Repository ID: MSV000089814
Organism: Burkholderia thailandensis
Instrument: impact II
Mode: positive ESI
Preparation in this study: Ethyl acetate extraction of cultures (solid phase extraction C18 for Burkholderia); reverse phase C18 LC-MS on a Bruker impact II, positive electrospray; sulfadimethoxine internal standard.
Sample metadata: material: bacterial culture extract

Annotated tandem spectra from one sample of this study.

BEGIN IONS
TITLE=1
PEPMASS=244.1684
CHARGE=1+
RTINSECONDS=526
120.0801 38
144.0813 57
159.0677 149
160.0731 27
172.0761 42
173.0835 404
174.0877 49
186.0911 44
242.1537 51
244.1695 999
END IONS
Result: C16H22NO+; most likely C16H21NO as [M+H]+. No structure assigned. Likely class: Quinolines and derivatives.
Structure candidates for C16H21NO [M+H]+, most likely first: 2-hexyl-1-methylquinolin-4-one, CCCCCCc1cc(=O)c2ccccc2n1C 0.17 | 3-hexyl-2-methyl-1H-quinolin-4-one, CCCCCCc1c(C)[nH]c2ccccc2c1=O 0.06 | 2-hexyl-3-methyl-1H-quinolin-4-one, CCCCCCc1[nH]c2ccccc2c(=O)c1C (in silico) 0.06 | something else 0.71
Annotated peaks: m/z 120.0801 C8H10N+ (loss of C8H12O) | m/z 144.0813 C10H10N+ (loss of C6H12O) | m/z 159.0677 C10H9NO+• | m/z 172.0761 C11H10NO+ (loss of C5H12) | m/z 173.0835 C11H11NO+• | m/z 186.0911 C12H12NO+ (loss of C4H10) | m/z 244.1695 precursor

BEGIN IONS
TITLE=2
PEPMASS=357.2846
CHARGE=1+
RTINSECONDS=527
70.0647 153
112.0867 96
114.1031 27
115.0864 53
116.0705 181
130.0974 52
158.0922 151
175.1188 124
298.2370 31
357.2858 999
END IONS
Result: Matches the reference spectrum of Arg-C12:0. Formula C18H36N4O3, ion [M+H]+, structure C(CCC)CCCCCCCC(=O)NC(CCCN=C(N)N)C(=O)O. Chain, branch and double-bond positions are not determined. (Organic acids and derivatives / Carboxylic acids and derivatives).
Annotated peaks: m/z 70.0647 C4H8N+ | m/z 112.0867 C5H10N3+ | m/z 114.1031 C5H12N3+ | m/z 115.0864 C5H11N2O+ | m/z 116.0705 C5H10NO2+ | m/z 130.0974 C5H12N3O+ | m/z 158.0922 C6H12N3O2+ (loss of C12H25NO) | m/z 175.1188 C6H15N4O2+ (loss of C12H22O) | m/z 298.2370 C17H32NO3+ (loss of CH5N3) | m/z 357.2858 precursor

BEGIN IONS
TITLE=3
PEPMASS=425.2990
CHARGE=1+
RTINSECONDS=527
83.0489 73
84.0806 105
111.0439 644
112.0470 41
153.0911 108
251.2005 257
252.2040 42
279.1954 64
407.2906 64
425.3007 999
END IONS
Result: Tentative composition C23H41N2O5+.
Annotated peaks: m/z 83.0489 C5H7O+ | m/z 84.0806 C5H10N+ | m/z 111.0439 C6H7O2+ | m/z 153.0911 C9H13O2+ | m/z 251.2005 C16H27O2+ (loss of C7H14N2O3) | m/z 279.1954 C17H27O3+ (loss of C6H14N2O2) | m/z 407.2906 C23H39N2O4+ (loss of H2O) | m/z 425.3007 precursor

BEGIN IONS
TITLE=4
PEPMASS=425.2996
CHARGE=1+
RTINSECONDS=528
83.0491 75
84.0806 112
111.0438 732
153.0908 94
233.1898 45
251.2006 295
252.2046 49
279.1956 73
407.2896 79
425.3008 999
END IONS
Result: Tentative composition C23H41N2O5+.
Annotated peaks: m/z 83.0491 C5H7O+ | m/z 84.0806 C5H10N+ | m/z 111.0438 C6H7O2+ | m/z 153.0908 C9H13O2+ | m/z 233.1898 C16H25O+ (loss of C7H16N2O4) | m/z 251.2006 C16H27O2+ (loss of C7H14N2O3) | m/z 279.1956 C17H27O3+ (loss of C6H14N2O2) | m/z 407.2896 C23H39N2O4+ (loss of H2O) | m/z 425.3008 precursor

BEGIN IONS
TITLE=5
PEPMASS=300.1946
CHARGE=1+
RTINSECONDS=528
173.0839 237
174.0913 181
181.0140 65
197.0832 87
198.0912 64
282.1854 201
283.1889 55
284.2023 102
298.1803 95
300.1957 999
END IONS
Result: C19H26NO2+; most likely C19H25NO2 as [M+H]+. No structure assigned. Likely class: Quinolines and derivatives.
Structure candidates for C19H25NO2 [M+H]+, most likely first: CCCCCCC=CCc1c(C)c(O)c2ccccc2[n+]1[O-] 0.15 | 2-[(E)-1-hydroxynon-2-enyl]-3-methyl-1H-quinolin-4-one, CCCCCCC=CC(O)c1[nH]c2ccccc2c(=O)c1C 0.06 | CCCCCCC1OC1Cc1[nH]c2ccccc2c(=O)c1C (in silico) 0.03 | CCCCCCCC(=O)Cc1[nH]c2ccccc2c(=O)c1C (in silico) 0.03 | something else 0.73
Annotated peaks: m/z 173.0839 C11H11NO+• | m/z 174.0913 C11H12NO+ (loss of C8H14O) | m/z 197.0832 C13H11NO+• | m/z 198.0912 C13H12NO+ (loss of C6H14O) | m/z 282.1854 C19H24NO+ (loss of H2O) | m/z 300.1957 precursor

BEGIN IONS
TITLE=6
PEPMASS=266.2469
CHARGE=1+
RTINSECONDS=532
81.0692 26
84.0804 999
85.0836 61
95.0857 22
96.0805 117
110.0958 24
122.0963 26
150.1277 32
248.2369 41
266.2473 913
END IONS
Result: Ion formula C17H32NO+; adduct and structure open.
Annotated peaks: m/z 84.0804 C5H10N+ (loss of C12H22O) | m/z 96.0805 C6H10N+ (loss of C11H22O) | m/z 248.2369 C17H30N+ (loss of H2O) | m/z 266.2473 precursor

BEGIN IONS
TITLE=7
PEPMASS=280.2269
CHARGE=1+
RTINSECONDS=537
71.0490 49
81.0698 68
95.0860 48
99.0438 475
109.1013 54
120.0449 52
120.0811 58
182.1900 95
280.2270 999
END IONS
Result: Ion formula C17H30NO2+; adduct and structure open.
Annotated peaks: m/z 71.0490 C4H7O+ | m/z 81.0698 C6H9+ (loss of C11H21NO2) | m/z 95.0860 C7H11+ (loss of C10H19NO2) | m/z 99.0438 C5H7O2+ (loss of C12H23N) | m/z 109.1013 C8H13+ (loss of C9H17NO2) | m/z 120.0449 C7H6NO+ (loss of C10H24O) | m/z 120.0811 C8H10N+ (loss of C9H20O2) | m/z 182.1900 C12H24N+ (loss of C5H6O2) | m/z 280.2270 precursor

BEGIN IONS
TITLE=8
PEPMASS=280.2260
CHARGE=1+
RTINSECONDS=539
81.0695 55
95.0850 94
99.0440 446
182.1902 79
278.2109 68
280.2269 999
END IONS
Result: C17H30NO2+; most likely C17H29NO2 as [M+H]+. No structure assigned.
Structure candidates for C17H29NO2 [M+H]+, most likely first: CCCN(CC1C2CCC(C2)C1C)C(=O)CCC(C)=O 0.35 | C=CC(=O)OCCN1C2CCCCC2C(C)CC1(C)C 0.04 | something else 0.61
Annotated peaks: m/z 81.0695 C6H9+ (loss of C11H21NO2) | m/z 95.0850 C7H11+ (loss of C10H19NO2) | m/z 99.0440 C5H7O2+ (loss of C12H23N) | m/z 182.1902 C12H24N+ (loss of C5H6O2) | m/z 280.2269 precursor

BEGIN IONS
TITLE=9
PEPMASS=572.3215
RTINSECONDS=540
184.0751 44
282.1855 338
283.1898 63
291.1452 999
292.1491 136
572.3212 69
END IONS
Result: Unknown.

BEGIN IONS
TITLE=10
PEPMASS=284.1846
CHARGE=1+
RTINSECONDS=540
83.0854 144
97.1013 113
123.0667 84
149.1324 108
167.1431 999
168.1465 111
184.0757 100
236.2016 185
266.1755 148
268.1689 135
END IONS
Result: Ion formula C15H26NO4+; adduct and structure open.
Annotated peaks: m/z 83.0854 C6H11+ | m/z 97.1013 C7H13+ (loss of C8H13NO4) | m/z 149.1324 C11H17+ (loss of C4H9NO4) | m/z 167.1431 C11H19O+ (loss of C4H7NO3) | m/z 266.1755 C15H24NO3+ (loss of H2O)

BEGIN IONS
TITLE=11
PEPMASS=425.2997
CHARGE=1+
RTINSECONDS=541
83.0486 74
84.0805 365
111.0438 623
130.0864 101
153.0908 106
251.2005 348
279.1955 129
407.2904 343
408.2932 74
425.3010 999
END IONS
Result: Tentative composition C23H41N2O5+.
Annotated peaks: m/z 83.0486 C5H7O+ | m/z 84.0805 C5H10N+ | m/z 111.0438 C6H7O2+ | m/z 130.0864 C6H12NO2+ | m/z 153.0908 C9H13O2+ | m/z 251.2005 C16H27O2+ (loss of C7H14N2O3) | m/z 279.1955 C17H27O3+ (loss of C6H14N2O2) | m/z 407.2904 C23H39N2O4+ (loss of H2O) | m/z 425.3010 precursor

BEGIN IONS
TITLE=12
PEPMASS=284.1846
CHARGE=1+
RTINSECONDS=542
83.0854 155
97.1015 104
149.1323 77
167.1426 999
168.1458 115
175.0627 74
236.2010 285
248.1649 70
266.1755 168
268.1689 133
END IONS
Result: Ion formula C15H26NO4+; adduct and structure open.
Annotated peaks: m/z 83.0854 C6H11+ | m/z 97.1015 C7H13+ (loss of C8H13NO4) | m/z 149.1323 C11H17+ (loss of C4H9NO4) | m/z 167.1426 C11H19O+ (loss of C4H7NO3) | m/z 248.1649 C15H22NO2+ (loss of 2 H2O) | m/z 266.1755 C15H24NO3+ (loss of H2O)

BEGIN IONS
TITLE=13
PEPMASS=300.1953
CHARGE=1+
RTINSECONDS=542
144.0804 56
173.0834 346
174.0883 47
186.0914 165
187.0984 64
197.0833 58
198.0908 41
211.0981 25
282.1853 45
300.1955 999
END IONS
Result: Level 3: related to the [M+H]+ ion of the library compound, CCCCCCCCCc1c(C)c(O)c2ccccc2[n+]1[O-], with -H2 (-2.0157 Da). 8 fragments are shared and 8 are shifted. That gives C19H25NO2 ([M+H]+). Reads as two fewer hydrogens (one more ring or double bond). Treat the relationship as a lead only.
Annotated peaks: m/z 144.0804 C10H10N+ (loss of C9H16O2) | m/z 173.0834 C11H11NO+• | m/z 186.0914 C12H12NO+ (loss of C7H14O) | m/z 187.0984 C12H13NO+• | m/z 197.0833 C13H11NO+• | m/z 198.0908 C13H12NO+ (loss of C6H14O) | m/z 282.1853 C19H24NO+ (loss of H2O) | m/z 300.1955 precursor

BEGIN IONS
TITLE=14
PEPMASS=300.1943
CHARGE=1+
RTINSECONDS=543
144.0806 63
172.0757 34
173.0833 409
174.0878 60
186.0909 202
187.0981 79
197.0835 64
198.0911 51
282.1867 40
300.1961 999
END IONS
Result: C19H26NO2+; most likely C19H25NO2 as [M+H]+. No structure assigned. Likely class: Quinolines and derivatives.
Structure candidates for C19H25NO2 [M+H]+, most likely first: 1-hydroxy-3-methyl-2-[(E)-non-2-enyl]quinolin-4-one, CCCCCCC=CCc1c(C)c(=O)c2ccccc2n1O 0.30 | 2-[(E)-1-hydroxynon-2-enyl]-3-methyl-1H-quinolin-4-one, CCCCCCC=CC(O)c1[nH]c2ccccc2c(=O)c1C 0.05 | CCCCCCC(=O)CCc1[nH]c2ccccc2c(=O)c1C (in silico) 0.03 | something else 0.62
Annotated peaks: m/z 144.0806 C10H10N+ (loss of C9H16O2) | m/z 172.0757 C11H10NO+ (loss of C8H16O) | m/z 173.0833 C11H11NO+• | m/z 186.0909 C12H12NO+ (loss of C7H14O) | m/z 187.0981 C12H13NO+• | m/z 197.0835 C13H11NO+• | m/z 198.0911 C13H12NO+ (loss of C6H14O) | m/z 300.1961 precursor

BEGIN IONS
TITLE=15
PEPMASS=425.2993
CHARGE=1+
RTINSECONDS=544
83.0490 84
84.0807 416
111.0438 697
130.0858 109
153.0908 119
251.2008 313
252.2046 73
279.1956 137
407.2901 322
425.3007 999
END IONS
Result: Tentative composition C23H41N2O5+.
Annotated peaks: m/z 83.0490 C5H7O+ | m/z 84.0807 C5H10N+ | m/z 111.0438 C6H7O2+ | m/z 130.0858 C6H12NO2+ | m/z 153.0908 C9H13O2+ | m/z 251.2008 C16H27O2+ (loss of C7H14N2O3) | m/z 279.1956 C17H27O3+ (loss of C6H14N2O2) | m/z 407.2901 C23H39N2O4+ (loss of H2O) | m/z 425.3007 precursor

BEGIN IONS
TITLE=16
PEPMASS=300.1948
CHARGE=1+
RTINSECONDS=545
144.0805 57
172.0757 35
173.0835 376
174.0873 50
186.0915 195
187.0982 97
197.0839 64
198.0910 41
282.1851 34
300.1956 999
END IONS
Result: C19H26NO2+; most likely C19H25NO2 as [M+H]+. No structure assigned. Likely class: Quinolines and derivatives.
Structure candidates for C19H25NO2 [M+H]+, most likely first: 1-hydroxy-3-methyl-2-[(E)-non-2-enyl]quinolin-4-one, CCCCCCC=CCc1c(C)c(=O)c2ccccc2n1O 0.44 | 2-[(E)-1-hydroxynon-2-enyl]-3-methyl-1H-quinolin-4-one, CCCCCCC=CC(O)c1[nH]c2ccccc2c(=O)c1C 0.05 | something else 0.51
Annotated peaks: m/z 144.0805 C10H10N+ (loss of C9H16O2) | m/z 172.0757 C11H10NO+ (loss of C8H16O) | m/z 173.0835 C11H11NO+• | m/z 186.0915 C12H12NO+ (loss of C7H14O) | m/z 187.0982 C12H13NO+• | m/z 197.0839 C13H11NO+• | m/z 198.0910 C13H12NO+ (loss of C6H14O) | m/z 282.1851 C19H24NO+ (loss of H2O) | m/z 300.1956 precursor

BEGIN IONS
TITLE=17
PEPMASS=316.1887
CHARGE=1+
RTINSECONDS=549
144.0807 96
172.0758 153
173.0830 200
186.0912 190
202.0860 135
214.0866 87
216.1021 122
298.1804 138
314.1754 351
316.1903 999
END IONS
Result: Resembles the [M+H]+ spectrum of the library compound (CCCCCCCCCc1c(C)c(O)c2ccccc2[n+]1[O-], m/z 302.2115); the precursor differs by +O -H2. 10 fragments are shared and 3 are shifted. Ion C19H26NO3+, neutral C19H25NO3. Treat the relationship as a lead only.
Annotated peaks: m/z 144.0807 C10H10N+ (loss of C9H16O3) | m/z 172.0758 C11H10NO+ (loss of C8H16O2) | m/z 173.0830 C11H11NO+• | m/z 186.0912 C12H12NO+ (loss of C7H14O2) | m/z 202.0860 C12H12NO2+ (loss of C7H14O) | m/z 214.0866 C13H12NO2+ (loss of C6H14O) | m/z 298.1804 C19H24NO2+ (loss of H2O) | m/z 316.1903 precursor

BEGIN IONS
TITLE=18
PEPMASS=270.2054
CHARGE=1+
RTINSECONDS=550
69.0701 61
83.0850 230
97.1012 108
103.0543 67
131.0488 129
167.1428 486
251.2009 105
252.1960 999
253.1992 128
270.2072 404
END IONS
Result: C15H28NO3+; most likely C15H27NO3 as [M+H]+. No structure assigned.
Annotated peaks: m/z 69.0701 C5H9+ | m/z 83.0850 C6H11+ (loss of C9H17NO3) | m/z 97.1012 C7H13+ (loss of C8H15NO3) | m/z 103.0543 C8H7+ (loss of C7H21NO3) | m/z 131.0488 C9H7O+ (loss of C6H21NO2) | m/z 167.1428 C11H19O+ (loss of C4H9NO2) | m/z 252.1960 C15H26NO2+ (loss of H2O) | m/z 270.2072 precursor

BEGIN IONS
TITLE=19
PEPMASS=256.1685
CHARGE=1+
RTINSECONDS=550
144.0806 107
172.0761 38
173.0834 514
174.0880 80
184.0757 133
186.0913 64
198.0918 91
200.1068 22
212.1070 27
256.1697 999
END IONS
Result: Ion formula C17H22NO+; adduct and structure open. Likely class: Quinolines and derivatives.
Annotated peaks: m/z 144.0806 C10H10N+ (loss of C7H12O) | m/z 172.0761 C11H10NO+ (loss of C6H12) | m/z 173.0834 C11H11NO+• | m/z 184.0757 C12H10NO+ (loss of C5H12) | m/z 186.0913 C12H12NO+ (loss of C5H10) | m/z 198.0918 C13H12NO+ (loss of C4H10) | m/z 200.1068 C13H14NO+ (loss of C4H8) | m/z 212.1070 C14H14NO+ (loss of C3H8) | m/z 256.1697 precursor

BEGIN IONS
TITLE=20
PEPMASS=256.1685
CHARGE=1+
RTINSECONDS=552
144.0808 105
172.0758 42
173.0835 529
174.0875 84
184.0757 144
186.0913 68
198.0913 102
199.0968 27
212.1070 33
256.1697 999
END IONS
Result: Ion formula C17H22NO+; adduct and structure open. Likely class: Quinolines and derivatives.
Annotated peaks: m/z 144.0808 C10H10N+ (loss of C7H12O) | m/z 172.0758 C11H10NO+ (loss of C6H12) | m/z 173.0835 C11H11NO+• | m/z 184.0757 C12H10NO+ (loss of C5H12) | m/z 186.0913 C12H12NO+ (loss of C5H10) | m/z 198.0913 C13H12NO+ (loss of C4H10) | m/z 212.1070 C14H14NO+ (loss of C3H8) | m/z 256.1697 precursor
